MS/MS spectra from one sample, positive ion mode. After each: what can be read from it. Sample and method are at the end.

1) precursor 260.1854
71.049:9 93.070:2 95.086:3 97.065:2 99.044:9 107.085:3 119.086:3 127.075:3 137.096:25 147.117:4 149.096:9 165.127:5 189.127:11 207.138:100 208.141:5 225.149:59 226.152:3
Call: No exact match. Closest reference: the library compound, CC(C)(O)C1CC=C(CCO)C(O)C1 ([M+NH4]+ 218.1751), shifted by +42.0106 (+C2H2O). Formula C13H22O4, [M+NH4]+. Treat the relationship as a lead only. It comes off at 159 s.
Peaks:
- 93.070: C7H9+
- 95.086: C7H11+
- 97.065: C6H9O+
- 107.085: C8H11+
- 119.086: C9H11+
- 137.096: C9H13O+
- 147.117: C11H15+
- 149.096: C10H13O+
- 165.127: C11H17O+ (C2H9NO3 lost)
- 189.127: C13H17O+ (H9NO3 lost)
- 207.138: C13H19O2+ (2 H2O + NH3 lost)
- 225.149: C13H21O3+ (H2O + NH3 lost)

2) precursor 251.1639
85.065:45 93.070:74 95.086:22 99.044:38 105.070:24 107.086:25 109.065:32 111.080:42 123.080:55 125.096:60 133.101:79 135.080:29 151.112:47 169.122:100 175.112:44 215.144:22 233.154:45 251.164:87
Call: Ion formula C15H23O3+; adduct and structure open. (p = 1.00). It comes off at 160 s.
Peaks:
- 85.065: C5H9O+
- 93.070: C7H9+
- 95.086: C7H11+
- 99.044: C5H7O2+
- 105.070: C8H9+
- 107.086: C8H11+
- 109.065: C7H9O+
- 111.080: C7H11O+
- 133.101: C10H13+
- 135.080: C9H11O+
- 151.112: C10H15O+
- 169.122: C10H17O2+ (C5H6O lost)
- 175.112: C12H15O+ (C3H8O2 lost)
- 215.144: C15H19O+ (2 H2O lost)
- 233.154: C15H21O2+ (H2O lost)
- 251.164: C15H23O3+ precursor

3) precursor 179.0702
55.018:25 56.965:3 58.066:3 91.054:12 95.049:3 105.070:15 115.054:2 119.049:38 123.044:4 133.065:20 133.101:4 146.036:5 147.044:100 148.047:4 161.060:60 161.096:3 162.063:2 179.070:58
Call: Neutral formula C10H10O3 ([M+H]+); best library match Coniferyl aldehyde, SMILES COc1cc(C=CC=O)ccc1O. (Benzenoids / Phenols). It comes off at 161 s.
Peaks:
- 55.018: C3H3O+
- 91.054: C7H7+ benzyl/tropylium
- 95.049: C6H7O+ (C4H4O2 lost)
- 105.070: C8H9+ (C2H2O3 lost)
- 115.054: C9H7+ (CH2O2 + H2O lost)
- 119.049: C8H7O+ (C2H4O2 lost)
- 123.044: C7H7O2+ (piece *c1ccc(O)c(OC)c1)
- 133.065: C9H9O+ (CH2O2 lost)
- 147.044: C9H7O2+ coumaroyl acylium
- 161.060: C10H9O2+ (H2O lost)
- 179.070: C10H11O3+ precursor

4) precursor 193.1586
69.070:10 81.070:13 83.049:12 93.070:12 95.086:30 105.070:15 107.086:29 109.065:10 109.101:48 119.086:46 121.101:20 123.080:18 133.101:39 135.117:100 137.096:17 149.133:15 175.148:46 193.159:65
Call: Level 3: related to the [M+H-2H2O]+ ion of 12-Hydroxy lauric acid, O=C(O)CCCCCCCCCCCO, with +C (+12.0000 Da). Ion formula C13H21O+. Treat the relationship as a lead only. It comes off at 162 s.
Peaks:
- 69.070: C5H9+
- 81.070: C6H9+
- 83.049: C5H7O+
- 93.070: C7H9+
- 95.086: C7H11+ (C6H10O lost)
- 105.070: C8H9+ (C5H12O lost)
- 107.086: C8H11+ (C5H10O lost)
- 109.065: C7H9O+ (C6H12 lost)
- 109.101: C8H13+ (C5H8O lost)
- 119.086: C9H11+ (C4H10O lost)
- 133.101: C10H13+ (C3H8O lost)
- 135.117: C10H15+ (C3H6O lost)
- 137.096: C9H13O+ (C4H8 lost)
- 149.133: C11H17+ (C2H4O lost)
- 175.148: C13H19+ (H2O lost)
- 193.159: C13H21O+ precursor

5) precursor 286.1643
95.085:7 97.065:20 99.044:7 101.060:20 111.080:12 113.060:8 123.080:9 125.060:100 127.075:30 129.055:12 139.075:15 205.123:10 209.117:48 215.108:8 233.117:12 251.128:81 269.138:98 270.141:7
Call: Likely formula C14H20O5 ([M+NH4]+, ion C14H24NO5+). (p = 0.99). It comes off at 162 s.
Possible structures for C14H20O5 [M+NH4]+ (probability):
- CC1(C2CCC(C3(C)CCC(=O)O3)O2)CCC(=O)O1: 47%
- other: 53%
Peaks:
- 95.085: C7H11+
- 97.065: C6H9O+
- 99.044: C5H7O2+
- 101.060: C5H9O2+
- 111.080: C7H11O+
- 113.060: C6H9O2+
- 125.060: C7H9O2+
- 127.075: C7H11O2+
- 129.055: C6H9O3+
- 139.075: C8H11O2+
- 205.123: C13H17O2+ (CH7NO3 lost)
- 209.117: C12H17O3+ (C2H7NO2 lost)
- 215.108: C14H15O2+ (H9NO3 lost)
- 233.117: C14H17O3+ (2 H2O + NH3 lost)
- 251.128: C14H19O4+ (H2O + NH3 lost)
- 269.138: C14H21O5+ (NH3 lost)

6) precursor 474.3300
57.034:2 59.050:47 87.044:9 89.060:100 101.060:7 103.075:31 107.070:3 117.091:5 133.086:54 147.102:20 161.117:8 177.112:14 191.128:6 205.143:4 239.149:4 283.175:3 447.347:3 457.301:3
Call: Likely formula C21H44O10 ([M+NH4]+, ion C21H48NO10+). Likely class: Organooxygen compounds. (p = 0.98). It comes off at 162 s.
Possible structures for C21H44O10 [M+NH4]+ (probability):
- CCOCCOCCOCCOCCOCCOCCOCCOCCOCCOC: 12%
- other: 88%
Peaks:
- 59.050: C3H7O+
- 87.044: C4H7O2+
- 89.060: C4H9O2+
- 101.060: C5H9O2+
- 103.075: C5H11O2+
- 117.091: C6H13O2+
- 133.086: C6H13O3+
- 147.102: C7H15O3+
- 161.117: C8H17O3+
- 177.112: C8H17O4+
- 191.128: C9H19O4+
- 239.149: C10H23O6+

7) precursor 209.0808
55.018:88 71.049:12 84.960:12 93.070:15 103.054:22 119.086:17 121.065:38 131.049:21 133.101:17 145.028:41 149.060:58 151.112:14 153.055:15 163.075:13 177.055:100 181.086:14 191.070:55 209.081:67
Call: Level 3: C11H12O4 | [M+H]+ | Sinapaldehyde or isomer | c1(OC)cc(C=CC=O)cc(OC)c1O. Belongs to Benzenoids / Phenols. It comes off at 164 s.
Peaks:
- 55.018: C3H3O+
- 93.070: C7H9+
- 103.054: C8H7+
- 121.065: C8H9O+ (C3H4O3 lost)
- 131.049: C9H7O+ (C2H6O3 lost)
- 145.028: C9H5O2+ (C2H8O2 lost)
- 149.060: C9H9O2+ (C2H4O2 lost)
- 153.055: C8H9O3+ (C3H4O lost)
- 177.055: C10H9O3+ (CH4O lost)
- 191.070: C11H11O3+ (H2O lost)
- 209.081: C11H13O4+ precursor

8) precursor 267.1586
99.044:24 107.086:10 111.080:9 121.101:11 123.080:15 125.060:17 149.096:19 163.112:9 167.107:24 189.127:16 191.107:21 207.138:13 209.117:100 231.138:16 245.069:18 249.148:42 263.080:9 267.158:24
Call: Ion formula C15H23O4+; adduct and structure open. (p = 1.00). It comes off at 164 s.
Peaks:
- 99.044: C5H7O2+
- 107.086: C8H11+
- 111.080: C7H11O+
- 125.060: C7H9O2+
- 149.096: C10H13O+
- 163.112: C11H15O+
- 167.107: C10H15O2+
- 189.127: C13H17O+ (C2H6O3 lost)
- 191.107: C12H15O2+ (C3H8O2 lost)
- 207.138: C13H19O2+ (C2H4O2 lost)
- 209.117: C12H17O3+ (C3H6O lost)
- 231.138: C15H19O2+ (2 H2O lost)
- 249.148: C15H21O3+ (H2O lost)
- 267.158: C15H23O4+ precursor

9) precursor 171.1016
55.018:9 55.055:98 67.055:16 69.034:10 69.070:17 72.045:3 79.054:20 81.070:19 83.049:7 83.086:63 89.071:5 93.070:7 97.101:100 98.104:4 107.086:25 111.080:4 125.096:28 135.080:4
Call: Ion formula C9H15O3+; adduct and structure open. Likely class: Lactones. (p = 1.00). It comes off at 165 s.
Peaks:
- 55.018: C3H3O+
- 55.055: C4H7+
- 67.055: C5H7+
- 69.034: C4H5O+
- 69.070: C5H9+
- 79.054: C6H7+ (C3H8O3 lost)
- 81.070: C6H9+ (C3H6O3 lost)
- 83.049: C5H7O+ (C4H8O2 lost)
- 83.086: C6H11+ (C3H4O3 lost)
- 93.070: C7H9+ (C2H6O3 lost)
- 97.101: C7H13+ (C2H2O3 lost)
- 107.086: C8H11+ (CH2O2 + H2O lost)
- 111.080: C7H11O+ (C2H4O2 lost)
- 135.080: C9H11O+ (2 H2O lost)

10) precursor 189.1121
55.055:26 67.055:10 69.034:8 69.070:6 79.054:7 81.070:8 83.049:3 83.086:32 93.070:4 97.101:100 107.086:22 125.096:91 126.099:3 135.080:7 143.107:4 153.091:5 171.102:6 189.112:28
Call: Ion formula C9H17O4+; adduct and structure open. Likely class: Fatty Acyls. (p = 1.00). It comes off at 165 s.
Peaks:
- 55.055: C4H7+
- 67.055: C5H7+
- 69.034: C4H5O+
- 69.070: C5H9+
- 79.054: C6H7+
- 81.070: C6H9+
- 83.086: C6H11+
- 93.070: C7H9+ (C2H8O4 lost)
- 97.101: C7H13+ (C2H4O4 lost)
- 107.086: C8H11+ (CH6O4 lost)
- 135.080: C9H11O+ (3 H2O lost)
- 143.107: C8H15O2+ (CH2O2 lost)
- 153.091: C9H13O2+ (2 H2O lost)
- 171.102: C9H15O3+ (H2O lost)
- 189.112: C9H17O4+ precursor

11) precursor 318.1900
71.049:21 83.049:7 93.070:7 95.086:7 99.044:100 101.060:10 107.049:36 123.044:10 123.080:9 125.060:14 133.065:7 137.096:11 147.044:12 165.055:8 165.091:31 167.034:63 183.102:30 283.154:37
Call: Likely formula C15H24O6 ([M+NH4]+, ion C15H28NO6+). (p = 0.92). It comes off at 165 s.
Peaks:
- 71.049: C4H7O+
- 83.049: C5H7O+
- 93.070: C7H9+
- 95.086: C7H11+
- 99.044: C5H7O2+
- 101.060: C5H9O2+
- 107.049: C7H7O+
- 123.044: C7H7O2+
- 125.060: C7H9O2+
- 133.065: C9H9O+
- 137.096: C9H13O+
- 147.044: C9H7O2+
- 165.055: C9H9O3+
- 165.091: C10H13O2+
- 167.034: C8H7O4+
- 183.102: C10H15O3+
- 283.154: C15H23O5+ (H2O + NH3 lost)

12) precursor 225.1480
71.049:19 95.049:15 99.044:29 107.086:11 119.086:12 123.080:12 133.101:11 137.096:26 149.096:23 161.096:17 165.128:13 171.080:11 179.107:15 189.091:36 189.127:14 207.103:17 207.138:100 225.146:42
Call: Likely formula C13H20O3 ([M+H]+, ion C13H21O3+). (p = 0.93). It comes off at 165 s.
Peaks:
- 71.049: C4H7O+
- 95.049: C6H7O+
- 99.044: C5H7O2+
- 107.086: C8H11+
- 119.086: C9H11+
- 133.101: C10H13+ (C3H8O3 lost)
- 137.096: C9H13O+ (C4H8O2 lost)
- 149.096: C10H13O+ (C3H8O2 lost)
- 161.096: C11H13O+ (C2H8O2 lost)
- 165.128: C11H17O+ (C2H4O2 lost)
- 179.107: C11H15O2+ (C2H6O lost)
- 189.127: C13H17O+ (2 H2O lost)
- 207.138: C13H19O2+ (H2O lost)
- 225.146: C13H21O3+ precursor

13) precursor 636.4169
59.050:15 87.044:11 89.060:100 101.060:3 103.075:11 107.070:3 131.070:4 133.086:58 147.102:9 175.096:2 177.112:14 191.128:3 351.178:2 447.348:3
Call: Likely formula C28H58O14 ([M+NH4]+, ion C28H62NO14+). Likely class: Organooxygen compounds. (p = 0.92). It comes off at 166 s.
Possible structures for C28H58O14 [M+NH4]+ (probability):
- CCOCCOCCOCCOCCOCCOCCOCCOCCOCCOCCOCCOCCOCCO: 19%
- OCCOCCOCCOCCOCCOCCOCCCCOCCOCCOCCOCCOCCOCCO (in silico): 13%
- other: 68%
Peaks:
- 59.050: C3H7O+
- 87.044: C4H7O2+
- 89.060: C4H9O2+
- 103.075: C5H11O2+
- 133.086: C6H13O3+
- 147.102: C7H15O3+
- 177.112: C8H17O4+

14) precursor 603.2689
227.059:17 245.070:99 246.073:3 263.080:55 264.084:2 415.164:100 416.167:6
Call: No annotation. It comes off at 166 s.

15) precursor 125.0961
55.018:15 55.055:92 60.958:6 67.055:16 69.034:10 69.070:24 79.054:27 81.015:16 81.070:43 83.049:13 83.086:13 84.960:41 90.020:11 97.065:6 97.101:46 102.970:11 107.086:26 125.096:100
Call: Ion formula C8H13O+; adduct and structure open. (p = 1.00). It comes off at 167 s.
Peaks:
- 55.018: C3H3O+ (C5H10 lost)
- 55.055: C4H7+ (C4H6O lost)
- 67.055: C5H7+ (C3H6O lost)
- 69.034: C4H5O+ (C4H8 lost)
- 69.070: C5H9+ (C3H4O lost)
- 79.054: C6H7+ (C2H6O lost)
- 81.070: C6H9+ (C2H4O lost)
- 83.049: C5H7O+ (C3H6 lost)
- 83.086: C6H11+ (C2H2O lost)
- 97.065: C6H9O+ (C2H4 lost)
- 97.101: C7H13+ (CO lost)
- 107.086: C8H11+ (H2O lost)

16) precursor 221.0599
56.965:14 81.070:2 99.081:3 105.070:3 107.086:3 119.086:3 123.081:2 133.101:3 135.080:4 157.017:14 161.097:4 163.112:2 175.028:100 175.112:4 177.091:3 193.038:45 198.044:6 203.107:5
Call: No confident match or formula. It comes off at 168 s.

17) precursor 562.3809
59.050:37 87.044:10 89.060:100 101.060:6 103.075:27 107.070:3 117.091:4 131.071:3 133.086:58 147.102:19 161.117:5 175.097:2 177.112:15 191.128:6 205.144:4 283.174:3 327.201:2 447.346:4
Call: Likely formula C25H52O12 ([M+NH4]+, ion C25H56NO12+). Likely class: Organooxygen compounds. (p = 0.97). It comes off at 170 s.
Possible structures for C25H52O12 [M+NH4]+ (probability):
- CC(C)OCCOCCOCCOCCOCCOCCOCCOCCOCCOCCOCCO: 6%
- CCOCCOCCOCCOCCOCCOCCOCCOCCOCCOCCOCCOC: 5%
- CC(COCCOCCOCCOCCOCCO)OCC(C)OCC(C)OCCOCCOCCO (in silico): 4%
- other: 85%
Peaks:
- 59.050: C3H7O+
- 87.044: C4H7O2+
- 89.060: C4H9O2+
- 101.060: C5H9O2+
- 103.075: C5H11O2+
- 117.091: C6H13O2+
- 133.086: C6H13O3+
- 147.102: C7H15O3+
- 161.117: C8H17O3+
- 177.112: C8H17O4+
- 191.128: C9H19O4+

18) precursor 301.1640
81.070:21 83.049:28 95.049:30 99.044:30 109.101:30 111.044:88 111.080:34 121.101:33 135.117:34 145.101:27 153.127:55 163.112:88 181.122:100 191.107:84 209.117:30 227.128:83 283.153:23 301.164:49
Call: Tentative composition C15H25O6+. (p = 0.88). It comes off at 171 s.
Peaks:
- 81.070: C6H9+
- 83.049: C5H7O+
- 95.049: C6H7O+
- 99.044: C5H7O2+
- 109.101: C8H13+
- 111.044: C6H7O2+
- 111.080: C7H11O+
- 135.117: C10H15+
- 145.101: C11H13+
- 153.127: C10H17O+
- 163.112: C11H15O+
- 181.122: C11H17O2+
- 191.107: C12H15O2+
- 209.117: C12H17O3+ (C3H8O3 lost)
- 227.128: C12H19O4+ (C3H6O2 lost)
- 283.153: C15H23O5+ (H2O lost)
- 301.164: C15H25O6+ precursor

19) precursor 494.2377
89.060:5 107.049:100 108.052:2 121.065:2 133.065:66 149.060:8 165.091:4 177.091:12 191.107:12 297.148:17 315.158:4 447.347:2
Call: [M+NH4]+, C25H32O9, O=C(CCc1ccc(O)cc1)CC(CCc1ccc(O)cc1)OC1OC(CO)C(O)C(O)C1O, 1,7-bis(4-hydroxyphenyl)-5-[(2R,3R,4S,5S,6R)-3,4,5-trihydroxy-6-(hydroxymethyl)oxan-2-yl]oxyheptan-3-one [level 2] A positional isomer or stereoisomer could give the same spectrum. Belongs to Diarylheptanoids. It comes off at 172 s.
Peaks:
- 107.049: C7H7O+
- 121.065: C8H9O+
- 133.065: C9H9O+
- 149.060: C9H9O2+
- 165.091: C10H13O2+
- 177.091: C11H13O2+
- 191.107: C12H15O2+
- 297.148: C19H21O3+
- 315.158: C19H23O4+

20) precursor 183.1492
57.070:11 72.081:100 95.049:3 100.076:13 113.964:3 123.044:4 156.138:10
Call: Likely formula C10H18N2O ([M+H]+, ion C10H19N2O+). (p = 0.96). It comes off at 173 s.
Peaks:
- 57.070: C4H9+
- 72.081: C4H10N+
- 100.076: C5H10NO+ (C5H9N lost)
- 156.138: C9H18NO+ (HCN lost)

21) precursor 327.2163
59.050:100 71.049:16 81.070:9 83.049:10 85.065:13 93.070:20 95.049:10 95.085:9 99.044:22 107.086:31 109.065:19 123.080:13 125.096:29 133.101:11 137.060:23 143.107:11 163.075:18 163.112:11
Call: Ion formula C18H31O5+; adduct and structure open. (p = 0.96). It comes off at 175 s.
Peaks:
- 59.050: C3H7O+
- 71.049: C4H7O+
- 81.070: C6H9+
- 83.049: C5H7O+
- 85.065: C5H9O+
- 93.070: C7H9+
- 95.049: C6H7O+
- 95.085: C7H11+
- 99.044: C5H7O2+
- 107.086: C8H11+
- 109.065: C7H9O+
- 133.101: C10H13+
- 137.060: C8H9O2+
- 143.107: C8H15O2+
- 163.075: C10H11O2+
- 163.112: C11H15O+

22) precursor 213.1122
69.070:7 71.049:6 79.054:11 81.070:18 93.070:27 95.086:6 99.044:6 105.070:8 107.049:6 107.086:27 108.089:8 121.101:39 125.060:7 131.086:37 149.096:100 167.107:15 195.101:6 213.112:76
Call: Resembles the [M+H]+ spectrum of FA 12:2;O2 (m/z 229.1434); the precursor differs by -CH4. Ion C11H17O4+, neutral C11H16O4. Treat the relationship as a lead only. It comes off at 175 s.
Peaks:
- 69.070: C5H9+
- 71.049: C4H7O+
- 79.054: C6H7+
- 81.070: C6H9+
- 93.070: C7H9+
- 95.086: C7H11+
- 105.070: C8H9+
- 107.049: C7H7O+
- 107.086: C8H11+
- 125.060: C7H9O2+ (C4H8O2 lost)
- 131.086: C10H11+ (CH6O4 lost)
- 149.096: C10H13O+ (CH2O2 + H2O lost)
- 167.107: C10H15O2+ (CH2O2 lost)
- 213.112: C11H17O4+ precursor

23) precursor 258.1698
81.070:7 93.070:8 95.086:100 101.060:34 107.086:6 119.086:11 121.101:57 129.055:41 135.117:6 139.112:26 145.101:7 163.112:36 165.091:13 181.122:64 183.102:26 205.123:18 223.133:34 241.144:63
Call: Ion formula C13H24NO4+; adduct and structure open. (p = 1.00). It comes off at 176 s.
Peaks:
- 81.070: C6H9+
- 93.070: C7H9+
- 95.086: C7H11+
- 101.060: C5H9O2+
- 107.086: C8H11+
- 119.086: C9H11+
- 129.055: C6H9O3+
- 135.117: C10H15+
- 139.112: C9H15O+
- 145.101: C11H13+
- 163.112: C11H15O+ (C2H9NO3 lost)
- 165.091: C10H13O2+ (C3H11NO2 lost)
- 181.122: C11H17O2+ (C2H7NO2 lost)
- 183.102: C10H15O3+ (C3H9NO lost)
- 205.123: C13H17O2+ (2 H2O + NH3 lost)
- 223.133: C13H19O3+ (H2O + NH3 lost)
- 241.144: C13H21O4+ (NH3 lost)

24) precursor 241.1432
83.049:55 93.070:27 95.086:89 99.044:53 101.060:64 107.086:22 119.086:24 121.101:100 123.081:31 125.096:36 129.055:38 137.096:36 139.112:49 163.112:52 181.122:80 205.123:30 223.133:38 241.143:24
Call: Ion formula C13H21O4+; adduct and structure open. (p = 0.99). It comes off at 176 s.
Peaks:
- 83.049: C5H7O+
- 93.070: C7H9+
- 95.086: C7H11+
- 99.044: C5H7O2+
- 101.060: C5H9O2+
- 107.086: C8H11+
- 119.086: C9H11+
- 129.055: C6H9O3+
- 137.096: C9H13O+
- 139.112: C9H15O+
- 163.112: C11H15O+ (C2H6O3 lost)
- 181.122: C11H17O2+ (C2H4O2 lost)
- 205.123: C13H17O2+ (2 H2O lost)
- 223.133: C13H19O3+ (H2O lost)
- 241.143: C13H21O4+ precursor

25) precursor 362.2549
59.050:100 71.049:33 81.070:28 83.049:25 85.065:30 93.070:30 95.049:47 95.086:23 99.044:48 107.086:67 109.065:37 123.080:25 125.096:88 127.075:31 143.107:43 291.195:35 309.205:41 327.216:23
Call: Likely formula C18H32O6 ([M+NH4]+, ion C18H36NO6+). (p = 0.99). It comes off at 176 s.
Possible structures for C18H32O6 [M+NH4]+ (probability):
- delta14-10-PhytoF, CCC(O)C=CC1OC(C(O)CCCCCCCC(=O)O)CC1O: 6%
- delta14-9-PhytoF, CCC(O)C=CC(O)C1CC(O)C(CCCCCCCC(=O)O)O1: 5%
- FA 18:2+4O, CCC(O)C1CC(O)C(C=CC(O)CCCCCCCC(=O)O)O1: 4%
- other: 85%
Peaks:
- 59.050: C3H7O+
- 71.049: C4H7O+
- 81.070: C6H9+
- 83.049: C5H7O+
- 85.065: C5H9O+
- 93.070: C7H9+
- 95.049: C6H7O+
- 95.086: C7H11+
- 99.044: C5H7O2+
- 107.086: C8H11+
- 109.065: C7H9O+
- 127.075: C7H11O2+
- 143.107: C8H15O2+
- 291.195: C18H27O3+ (H9NO3 lost)
- 309.205: C18H29O4+ (2 H2O + NH3 lost)
- 327.216: C18H31O5+ (H2O + NH3 lost)

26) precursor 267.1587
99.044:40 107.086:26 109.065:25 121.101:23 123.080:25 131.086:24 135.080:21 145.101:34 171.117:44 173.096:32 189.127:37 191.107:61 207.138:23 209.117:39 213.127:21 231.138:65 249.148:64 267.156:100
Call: Unknown. It comes off at 177 s.

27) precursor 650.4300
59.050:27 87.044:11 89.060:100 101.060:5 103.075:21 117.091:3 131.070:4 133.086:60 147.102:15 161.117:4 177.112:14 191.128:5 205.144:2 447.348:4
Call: Likely formula C29H60O14 ([M+NH4]+, ion C29H64NO14+). Likely class: Organooxygen compounds. (p = 0.92). It comes off at 177 s.
Peaks:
- 59.050: C3H7O+
- 87.044: C4H7O2+
- 89.060: C4H9O2+
- 101.060: C5H9O2+
- 103.075: C5H11O2+
- 131.070: C6H11O3+
- 133.086: C6H13O3+
- 147.102: C7H15O3+
- 161.117: C8H17O3+
- 177.112: C8H17O4+
- 191.128: C9H19O4+

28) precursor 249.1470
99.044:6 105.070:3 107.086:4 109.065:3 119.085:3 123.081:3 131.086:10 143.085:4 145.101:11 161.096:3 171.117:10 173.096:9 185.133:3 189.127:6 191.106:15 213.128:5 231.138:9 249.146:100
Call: No annotation. It comes off at 178 s.

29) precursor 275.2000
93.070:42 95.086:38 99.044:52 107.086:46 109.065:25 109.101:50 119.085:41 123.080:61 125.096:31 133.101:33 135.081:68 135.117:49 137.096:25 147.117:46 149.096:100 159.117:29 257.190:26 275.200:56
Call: Ion formula C18H27O2+; adduct and structure open. (p = 1.00). It comes off at 179 s.
Peaks:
- 93.070: C7H9+
- 95.086: C7H11+
- 99.044: C5H7O2+
- 107.086: C8H11+
- 109.065: C7H9O+
- 109.101: C8H13+
- 119.085: C9H11+
- 133.101: C10H13+
- 135.081: C9H11O+
- 135.117: C10H15+
- 137.096: C9H13O+
- 147.117: C11H15+
- 149.096: C10H13O+
- 159.117: C12H15+
- 257.190: C18H25O+ (H2O lost)
- 275.200: C18H27O2+ precursor

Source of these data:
Species: Homo sapiens
Acquired on: Q Exactive
This injection: clinical group: healthy; material: anal region; extract: ethanol-water (9:1); method: C18 positive ESI, Q Exactive
Title: Amerindians UrbanizationGradient
